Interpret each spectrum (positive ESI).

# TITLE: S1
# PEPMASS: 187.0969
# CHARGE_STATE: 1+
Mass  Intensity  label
55.9349  4
79.0545  8  C6H7+
81.0701  19  C6H9+
95.0856  29  C7H11+ (C2H4O4 lost)
96.0889  3
97.0649  4
105.0700  11  C8H9+ (CH6O4 lost)
105.9349  4
109.0650  6  C7H9O+ (C2H6O3 lost)
111.0806  4  C7H11O+ (C2H4O3 lost)
123.0807  100  C8H11O+ (CH2O2 + H2O lost)
124.0841  9
125.0600  3
125.0964  4  C8H13O+ (CH2O3 lost)
127.0393  3
141.0914  13  C8H13O2+ (CH2O2 lost)
151.0756  39  C9H11O2+ (2 H2O lost)
152.0790  5
155.0340  7
163.9406  5
169.0861  19  C9H13O3+ (H2O lost)
187.0969  8  C9H15O4+ (precursor)
-> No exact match. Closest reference: Azelaic acid, O=C(O)CCCCCCCC(=O)O ([M+H]+ 189.1121), shifted by -2.0157 (-H2). Formula C9H14O4, [M+H]+. The formula is firmer than the structure. Elutes at 1.8 min.

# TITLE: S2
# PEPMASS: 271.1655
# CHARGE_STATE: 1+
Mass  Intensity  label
70.0655  7  C4H8N+
72.0811  8  C4H10N+
81.0339  3
84.0811  4  C5H10N+
87.0442  17  C4H7O2+
116.0709  33  C5H10NO2+
129.1025  11  C6H13N2O+
130.0866  15  C6H12NO2+
133.0655  3
148.1125  5  C10H14N+
152.0825  6
183.1495  5  C10H19N2O+ (C3H4O3 lost)
207.1498  8  C12H19N2O+ (CH2O2 + H2O lost)
211.1445  14  C11H19N2O2+ (C2H4O2 lost)
217.0978  3
235.1084  3
235.1443  56  C13H19N2O2+ (2 H2O lost)
236.1478  8
253.1185  9
253.1549  100  C13H21N2O3+ (H2O lost)
254.1589  13
271.1660  26  C13H23N2O4+ (precursor)
-> Ion C13H23N2O4+, likely [M+H]+ of C13H22N2O4; structure open. Elutes at 0.9 min.

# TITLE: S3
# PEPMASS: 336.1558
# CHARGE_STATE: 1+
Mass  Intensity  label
188.0712  4  C11H10NO2+
229.0980  6  C13H13N2O2+
230.1296  6  C13H16N3O+
240.1133  5  C14H14N3O+ (C2H8O4 lost)
246.1237  21  C13H16N3O2+ (C3H6O3 lost)
247.1277  4
254.1287  3
258.1239  36  C14H16N3O2+ (C2H6O3 lost)
259.1279  8
272.1401  7  C15H18N3O2+ (CH2O2 + H2O lost)
276.1345  100  C14H18N3O3+ (C2H4O2 lost)
277.1380  14
282.1238  5  C16H16N3O2+ (3 H2O lost)
300.1344  16  C16H18N3O3+ (2 H2O lost)
301.1377  4
302.1031  5
306.1461  4
318.1453  29  C16H20N3O4+ (H2O lost)
319.1485  5
336.1567  22  C16H22N3O5+ (precursor)
-> Ion C16H22N3O5+, likely [M+H]+ of C16H21N3O5; structure open. Elutes at 1.5 min.

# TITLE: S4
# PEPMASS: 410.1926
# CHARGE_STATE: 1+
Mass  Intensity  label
62.9714  4
72.0811  100  C4H10N+
73.0845  5
102.0552  20  C4H8NO2+
136.0760  13  C8H10NO+
165.0551  7  C9H9O3+
166.0864  7  C9H12NO2+
182.0816  12  C9H12NO3+
183.1131  7  C9H15N2O2+
201.1239  75  C9H17N2O3+
202.1273  5
229.1186  49  C10H17N2O4+
247.1077  8  C13H15N2O3+
272.2962  5
293.1136  17  C14H17N2O5+
366.3657  5
399.9281  5
-> Ion C19H28N3O7+, likely [M+H]+ of C19H27N3O7; structure open. Class: Polypeptides. Elutes at 1.7 min.
Structure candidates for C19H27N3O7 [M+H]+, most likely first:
44% Val-Glu-Tyr, CC(C)C(N)C(=O)NC(CCC(=O)O)C(=O)NC(Cc1ccc(O)cc1)C(=O)O
5% Glu-Val-Tyr, CC(C)C(NC(=O)C(N)CCC(=O)O)C(=O)NC(Cc1ccc(O)cc1)C(=O)O
51% something else

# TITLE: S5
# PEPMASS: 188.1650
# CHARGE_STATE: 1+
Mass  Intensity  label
55.0548  8  C4H7+
71.0859  7  C5H11+
81.0337  3  C5H5O+
83.0493  4  C5H7O+
86.0966  3  C5H12N+
88.1122  13  C5H14N+
100.0758  23  C5H10NO+ (C5H12O lost)
101.0599  32  C5H9O2+ (C5H13N lost)
111.0807  4  C7H11O+ (C3H11NO lost)
118.0653  5
118.0863  4  C5H12NO2+ (C5H10 lost)
125.0601  8
125.0964  3  C8H13O+ (C2H9NO lost)
127.0756  6
137.0601  5
142.1594  8  C9H20N+ (CH2O2 lost)
144.0809  4
146.0603  21
147.0636  3
155.0706  4
173.0811  11
188.1649  100  C10H22NO2+ (precursor)
-> Ion C10H22NO2+, likely [M+H]+ of C10H21NO2; structure open. Elutes at 1.3 min.

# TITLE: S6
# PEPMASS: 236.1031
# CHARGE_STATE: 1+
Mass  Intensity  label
84.0445  10  C4H6NO+
87.0442  5  C4H7O2+
109.0762  2
114.0552  26  C5H8NO2+
120.0813  2
132.0811  2  C9H10N+
142.0502  54  C6H8NO3+ (C5H6N2 lost)
150.0664  7  C7H8N3O+ (C4H6O2 lost)
164.0707  8  C9H10NO2+ (C2H4N2O lost)
166.0866  2
170.0450  2
190.0979  5  C10H12N3O+ (CH2O2 lost)
190.1231  2
192.0658  6  C10H10NO3+ (CH4N2 lost)
218.0926  56  C11H12N3O2+ (H2O lost)
219.0962  7
236.1031  100  C11H14N3O3+ (precursor)
-> Ion C11H14N3O3+, likely [M+H]+ of C11H13N3O3; structure open. Elutes at 1.1 min.
Structure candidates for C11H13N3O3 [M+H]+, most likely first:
17% 4-[(2-oxo-1,3-dihydrobenzimidazol-5-yl)amino]butanoic acid, O=C(O)CCCNc1ccc2[nH]c(=O)[nH]c2c1
83% something else

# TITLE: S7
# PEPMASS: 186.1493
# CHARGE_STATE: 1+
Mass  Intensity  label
70.0655  6  C4H8N+
72.0811  4  C4H10N+
79.0544  4  C6H7+
81.0701  66  C6H9+
84.0809  10  C5H10N+
95.0857  16  C7H11+ (C3H9NO2 lost)
97.0650  11  C6H9O+ (C4H11NO lost)
99.0806  44  C6H11O+ (C4H9NO lost)
109.0650  43  C7H9O+ (C3H11NO lost)
112.0760  5  C6H10NO+ (C4H10O lost)
123.0807  35  C8H11O+ (C2H9NO lost)
126.0553  5
127.0757  30  C7H11O2+ (C3H9N lost)
140.0709  5
140.1438  57  C9H18N+ (CH2O2 lost)
141.0549  4
141.0914  91  C8H13O2+ (C2H7N lost)
141.1470  6
142.0866  9  C7H12NO2+ (C3H8 lost)
151.0756  13
169.0861  20
186.1493  100  C10H20NO2+ (precursor)
-> Ion C10H20NO2+, likely [M+H]+ of C10H19NO2; structure open. Elutes at 0.9 min.

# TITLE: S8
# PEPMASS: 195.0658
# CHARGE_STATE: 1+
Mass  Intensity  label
58.0656  9
73.0288  16  C3H5O2+
89.0598  37
96.0444  7
107.0493  9  C7H7O+ (C3H4O3 lost)
110.0603  5
111.0442  5  C6H7O2+ (C4H4O2 lost)
125.0601  14  C7H9O2+ (C3H2O2 lost)
125.9645  5
133.0863  10
135.0444  32  C8H7O2+ (C2H4O2 lost)
136.0760  9
137.0600  5  C8H9O2+ (C2H2O2 lost)
149.0600  26  C9H9O2+ (CH2O2 lost)
149.1074  5
150.0915  9
153.0549  32  C8H9O3+ (C2H2O lost)
167.0704  8  C9H11O3+ (CO lost)
177.0549  41  C10H9O3+ (H2O lost)
178.0582  6
178.0865  10
195.0656  100  C10H11O4+ (precursor)
-> Ion C10H11O4+, likely [M+H]+ of C10H10O4; structure open. Elutes at 1.2 min.

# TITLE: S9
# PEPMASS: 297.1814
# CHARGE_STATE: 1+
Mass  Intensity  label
55.0547  4  C4H7+
70.0655  2  C4H8N+
87.0441  8  C4H7O2+
97.0761  6  C5H9N2+
101.0598  3  C5H9O2+
107.8962  2
133.0649  2  C9H9O+
136.0761  3  C8H10NO+
146.0927  4
151.0754  2  C9H11O2+
197.1292  11  C10H17N2O2+
198.1322  3
280.1529  2
283.9939  2
297.1811  100  C15H25N2O4+ (precursor)
-> Tentative composition C15H25N2O4+. Elutes at 1.8 min.

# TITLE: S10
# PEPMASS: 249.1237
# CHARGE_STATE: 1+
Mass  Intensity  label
55.0548  7  C4H7+
56.0500  4  C3H6N+
83.0493  6  C5H7O+
85.0649  9  C5H9O+
101.0599  5  C5H9O2+
121.1013  5  C9H13+
125.0963  6  C8H13O+
141.0548  6  C7H9O3+
144.0811  7  C10H10N+
149.0712  30  C8H9N2O+
149.0965  4  C10H13O+
150.0743  4
158.0965  6  C11H12N+ (C2H5NO3 lost)
166.0535  5  C11H6N2+•
167.1069  11  C10H15O2+ (C3H2N2O lost)
172.0760  4  C11H10NO+ (C2H7NO2 lost)
186.1127  6
195.1019  9  C11H15O3+ (C2H2N2 lost)
214.0866  6  C13H12NO2+ (H2O + NH3 lost)
231.1127  5  C13H15N2O2+ (H2O lost)
232.0970  15  C13H14NO3+ (NH3 lost)
249.1235  100  C13H17N2O3+ (precursor)
-> Ion C13H17N2O3+, likely [M+H]+ of C13H16N2O3; structure open. Elutes at 1.4 min.

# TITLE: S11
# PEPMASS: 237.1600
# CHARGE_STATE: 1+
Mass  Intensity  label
55.0548  35  C4H7+
59.0497  5  C3H7O+
83.0493  12  C5H7O+
87.0442  3
101.0599  60  C5H9O2+
102.0632  3
121.0651  4  C8H9O+
137.1077  84  C8H13N2+
138.0554  7  C7H8NO2+ (C6H13N lost)
138.1109  6
178.0865  4  C10H12NO2+ (C3H9N lost)
197.0672  3
237.1600  100  C13H21N2O2+ (precursor)
-> Composition C13H21N2O2+; not identified further. Elutes at 0.9 min.

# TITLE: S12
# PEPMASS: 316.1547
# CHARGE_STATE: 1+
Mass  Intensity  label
55.0548  7  C4H7+
70.0655  6  C4H8N+
86.0966  13  C5H12N+
87.0442  25  C4H7O2+
101.0599  10  C5H9O2+
116.0708  31  C5H10NO2+
131.0705  2  C6H11O3+
149.0599  12  C9H9O2+
150.0638  2
173.1288  14
175.0968  5  C8H15O4+
176.0923  3  C7H14NO4+
185.0838  6  C12H11NO+•
199.1808  3
201.1235  3
216.1022  23  C13H14NO2+
216.1230  9  C10H18NO4+
217.1053  3
243.0801  2
285.1358  9  C17H19NO3+•
287.0695  4
316.1546  100  C18H22NO4+ (precursor)
-> Composition C18H22NO4+; not identified further. Elutes at 1.7 min.

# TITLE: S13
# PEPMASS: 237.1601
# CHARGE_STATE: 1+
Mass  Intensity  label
55.0548  2  C4H7+
83.0495  1  C5H7O+
86.0966  1  C5H12N+
87.0442  4  C4H7O2+
89.0598  2
99.0442  1  C5H7O2+
101.0599  5  C5H9O2+
120.0811  1  C8H10N+
137.0602  1  C8H9O2+
137.1077  1  C8H13N2+
138.0554  5  C7H8NO2+ (C6H13N lost)
142.0501  1
151.1233  12  C9H15N2+ (C4H6O2 lost)
152.1261  1
178.0865  3  C10H12NO2+ (C3H9N lost)
179.0707  2
192.1022  1  C11H14NO2+ (C2H7N lost)
192.1387  1  C12H18NO+ (CH3NO lost)
201.0764  2
220.0972  1
220.1081  1
237.1600  100  C13H21N2O2+ (precursor)
-> Composition C13H21N2O2+; not identified further. Elutes at 1.5 min.

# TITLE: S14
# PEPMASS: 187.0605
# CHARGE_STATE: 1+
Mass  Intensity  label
71.0495  7  C4H7O+
81.0701  42  C6H9+
95.0857  15
97.0649  7  C6H9O+ (C2H2O4 lost)
99.0442  30  C5H7O2+ (C3H4O3 lost)
99.0805  26  C6H11O+ (C2O4 lost)
109.0650  27  C7H9O+ (CH2O4 lost)
113.0599  31  C6H9O2+ (C2H2O3 lost)
123.0807  29
127.0393  41  C6H7O3+ (C2H4O2 lost)
127.0757  14
140.1437  10
141.0551  20  C7H9O3+ (CH2O2 lost)
141.0914  55
142.0866  15
151.0757  15
163.9404  7
169.0498  100  C8H9O4+ (H2O lost)
169.0862  26
170.0531  12
170.1177  14
187.0608  7  C8H11O5+ (precursor)
-> Ion C8H11O5+, likely [M+H]+ of C8H10O5; structure open. Elutes at 1.0 min.

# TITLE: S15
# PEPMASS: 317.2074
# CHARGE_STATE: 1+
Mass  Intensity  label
55.0548  4
70.0655  8  C4H8N+
72.0811  6  C4H10N+
82.0653  12  C5H8N+
84.0810  100  C5H10N+
85.0842  5
87.0441  14  C4H7O2+
98.0966  21  C6H12N+
116.0709  7  C5H10NO2+
128.0709  78  C6H10NO2+
129.0743  4
130.0866  62  C6H12NO2+
131.0899  4
142.0867  29  C7H12NO2+
147.1134  5  C6H15N2O2+
173.1289  4  C8H17N2O2+
186.0762  6  C8H12NO4+
201.1028  6  C12H13N2O+
203.1031  37  C8H15N2O4+
228.1594  9  C12H22NO3+ (C3H7NO2 lost)
271.2018  4  C14H27N2O3+ (CH2O2 lost)
317.2074  35  C15H29N2O5+ (precursor)
-> Ion C15H29N2O5+, likely [M+H]+ of C15H28N2O5; structure open. Elutes at 1.4 min.

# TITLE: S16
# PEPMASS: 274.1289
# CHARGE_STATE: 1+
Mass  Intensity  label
72.0812  9  C4H10N+
98.0602  7  C5H8NO+
100.0761  9  C5H10NO+
101.0599  32  C5H9O2+
111.0445  7  C6H7O2+
114.0555  6  C5H8NO2+
116.0711  21  C5H10NO2+
117.0740  7
130.1060  9
132.0659  7  C5H10NO3+
138.0917  11  C8H12NO+
156.0662  7  C7H10NO3+
156.1024  16  C8H14NO2+
158.0811  6  C7H12NO3+
174.0765  10  C7H12NO4+
196.0975  23  C10H14NO3+ (C2H6O3 lost)
212.0927  7  C10H14NO4+ (C2H6O2 lost)
214.1082  16  C10H16NO4+ (C2H4O2 lost)
232.1186  8  C10H18NO5+ (C2H2O lost)
238.1065  10
256.1180  46  C12H18NO5+ (H2O lost)
274.1294  100  C12H20NO6+ (precursor)
-> Composition C12H20NO6+; not identified further. Elutes at 1.2 min.

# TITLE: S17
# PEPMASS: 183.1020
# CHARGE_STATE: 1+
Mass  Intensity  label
71.0495  14  C4H7O+
81.0701  12  C6H9+
93.0700  32  C7H9+ (C3H6O3 lost)
95.0856  30  C7H11+ (C3H4O3 lost)
97.0649  35  C6H9O+ (C4H6O2 lost)
99.0441  100  C5H7O2+ (C5H8O lost)
100.0475  6
109.1013  12  C8H13+ (C2H2O3 lost)
113.9639  26
119.0857  15  C9H11+ (CH2O2 + H2O lost)
123.0806  47  C8H11O+ (C2H4O2 lost)
125.0599  84  C7H9O2+ (C3H6O lost)
126.0632  6
127.0756  21  C7H11O2+ (C3H4O lost)
137.0964  48  C9H13O+ (CH2O2 lost)
141.0913  13  C8H13O2+ (C2H2O lost)
141.9588  8
147.0807  18  C10H11O+ (2 H2O lost)
155.1068  26  C9H15O2+ (CO lost)
165.0912  65  C10H13O2+ (H2O lost)
166.0946  8
183.1019  56  C10H15O3+ (precursor)
-> Composition C10H15O3+; not identified further. Elutes at 1.8 min.

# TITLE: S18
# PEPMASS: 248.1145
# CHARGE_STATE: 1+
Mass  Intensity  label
56.0500  3  C3H6N+
60.0449  3  C2H6NO+
70.0655  11  C4H8N+
72.0812  11  C4H10N+
80.0497  8  C5H6N+
85.0650  2  C5H9O+
102.0552  4  C4H8NO2+
104.0529  8
109.0652  2  C7H9O+
112.0871  6  C5H10N3+
116.0708  11  C5H10NO2+
118.0864  9
134.0968  4  C9H12N+
152.0708  10  C8H10NO2+ (C3H4N4 lost)
156.1021  4
167.1069  3
197.1177  2
213.1127  2
217.0965  3  C10H11N5O+•
230.1039  16  C11H12N5O+ (H2O lost)
231.1135  11
248.1146  100  C11H14N5O2+ (precursor)
-> Tentative composition C11H14N5O2+. Elutes at 0.9 min.

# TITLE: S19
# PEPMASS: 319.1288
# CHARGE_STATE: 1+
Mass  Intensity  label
72.0812  6  C4H10N+
84.0812  5  C5H10N+
86.0966  7  C5H12N+
101.0599  10  C5H9O2+
104.0531  7
122.9193  5
130.0502  17  C5H8NO3+
132.8239  5
137.1079  5  C8H13N2+
164.0929  5  C6H14NO4+
165.9826  5
175.0346  12  C5H7N2O5+
184.0956  5
201.1024  10  C12H13N2O+
219.1132  7  C12H15N2O2+
227.8438  7
257.0925  11  C14H13N2O3+ (C2H6O2 lost)
275.0061  6
280.0485  6
301.1185  100  C16H17N2O4+ (H2O lost)
302.1214  17
319.1281  40  C16H19N2O5+ (precursor)
-> Tentative composition C16H19N2O5+. Elutes at 1.5 min.

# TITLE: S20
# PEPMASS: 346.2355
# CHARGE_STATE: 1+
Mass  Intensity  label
56.9196  4
70.0656  6  C4H8N+
80.9484  5
81.0001  5
86.0966  100  C5H12N+
87.0999  9
91.8925  7
95.0438  5
116.0708  7  C5H10NO2+
124.8351  5
143.9122  5
146.0257  5
151.0392  7  C8H7O3+
199.1811  40  C11H23N2O+
227.1757  15  C12H23N2O2+
283.1517  5
333.2906  5
-> Ion C16H32N3O5+, likely [M+H]+ of C16H31N3O5; structure open. Elutes at 1.8 min.

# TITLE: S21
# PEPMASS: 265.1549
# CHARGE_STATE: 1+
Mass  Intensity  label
55.0547  4  C4H7+
59.0496  1  C3H7O+
70.0654  1
80.9752  1
83.0494  1  C5H7O+
87.0065  1
96.0444  3  C5H6NO+
99.0442  1  C5H7O2+
101.0599  5  C5H9O2+
120.0809  1  C8H10N+
122.0716  6
126.0917  1
144.0481  1
151.0506  1
165.1025  24  C9H13N2O+
166.1057  2
221.1285  2  C12H17N2O2+ (C2H4O lost)
246.1338  1
247.1084  1
248.1277  2  C14H18NO3+ (NH3 lost)
265.1549  100  C14H21N2O3+ (precursor)
-> Composition C14H21N2O3+; not identified further. Elutes at 1.0 min.

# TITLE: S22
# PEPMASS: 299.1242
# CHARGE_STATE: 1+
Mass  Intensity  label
70.0655  17  C4H8N+
86.0967  11  C5H12N+
87.0442  28  C4H7O2+
89.0599  25  C4H9O2+
133.0861  10  C6H13O3+
136.0762  11  C8H10NO+
160.0760  10  C10H10NO+
167.0707  15  C9H11O3+
178.0865  29  C10H12NO2+
194.0817  52  C10H12NO3+
196.0980  9  C10H14NO3+
203.0823  10  C11H11N2O2+ (C2H8O4 lost)
204.0658  14  C11H10NO3+ (C2H9NO3 lost)
221.0922  40  C11H13N2O3+ (C2H6O3 lost)
222.0765  100  C11H12NO4+ (C2H7NO2 lost)
223.0798  14
236.0918  17  C12H14NO4+ (CH5NO2 lost)
239.1029  45  C11H15N2O4+ (C2H4O2 lost)
246.0764  43  C13H12NO4+ (2 H2O + NH3 lost)
264.0871  85  C13H14NO5+ (H2O + NH3 lost)
265.0910  17
283.1747  10
-> Tentative composition C13H19N2O6+. Elutes at 1.0 min.
Structure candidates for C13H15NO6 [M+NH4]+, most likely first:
16% O=C(O)CCc1cc(O)c2n(c1=O)C(C(=O)O)CCC2
84% something else

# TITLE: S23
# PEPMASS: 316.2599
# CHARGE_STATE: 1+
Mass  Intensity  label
70.0655  8  C4H8N+
72.0811  59  C4H10N+
84.0810  49  C5H10N+
86.0966  29  C5H12N+
87.0442  65  C4H7O2+
128.0710  9  C6H10NO2+
129.1026  6  C6H13N2O+
130.0867  12  C6H12NO2+
131.0710  7  C6H11O3+
132.1023  18  C6H14NO2+
142.0867  12  C7H12NO2+
147.1131  16  C6H15N2O2+
170.0429  5
175.0969  17
186.0763  16
189.1128  6
228.1597  100  C12H22NO3+ (C4H12N2 lost)
229.1637  15
245.1864  14  C12H25N2O3+ (C4H9N lost)
299.2333  35  C16H31N2O3+ (NH3 lost)
300.2360  6
316.2598  62  C16H34N3O3+ (precursor)
-> Ion C16H34N3O3+, likely [M+H]+ of C16H33N3O3; structure open. Elutes at 1.2 min.

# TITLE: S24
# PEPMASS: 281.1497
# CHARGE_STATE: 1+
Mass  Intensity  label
55.0547  5  C4H7+
72.0811  100  C4H10N+ valine immonium
73.0844  4
136.0762  7  C8H10NO+ tyrosine immonium
165.0549  6  C9H9O3+ (piece *C(Cc1ccc(O)cc1)C(=O)O)
182.0817  14  C9H12NO3+ (piece *NC(Cc1ccc(O)cc1)C(=O)O)
281.1496  12  C14H21N2O4+ (precursor)
-> Level 2: Val-Tyr | C14H20N2O4 | [M+H]+ | CC(C)C(N)C(=O)NC(Cc1ccc(O)cc1)C(=O)O. Elutes at 1.4 min.

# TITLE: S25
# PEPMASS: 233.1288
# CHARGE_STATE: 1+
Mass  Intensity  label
102.0551  100  C4H8NO2+
103.0584  4
144.0813  3
146.0604  28  C9H8NO+ (C4H9NO lost)
188.0710  64  C11H10NO2+ (C2H7N lost)
189.0745  8
233.1287  9  C13H17N2O2+ (precursor)
-> Composition C13H17N2O2+; not identified further. Elutes at 1.7 min.

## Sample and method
Organism: Homo sapiens
Acquired on: Q Exactive
Study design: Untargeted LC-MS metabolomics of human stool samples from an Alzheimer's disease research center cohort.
Run details: material: stool
Project: U19 Stanford ADRC Samples
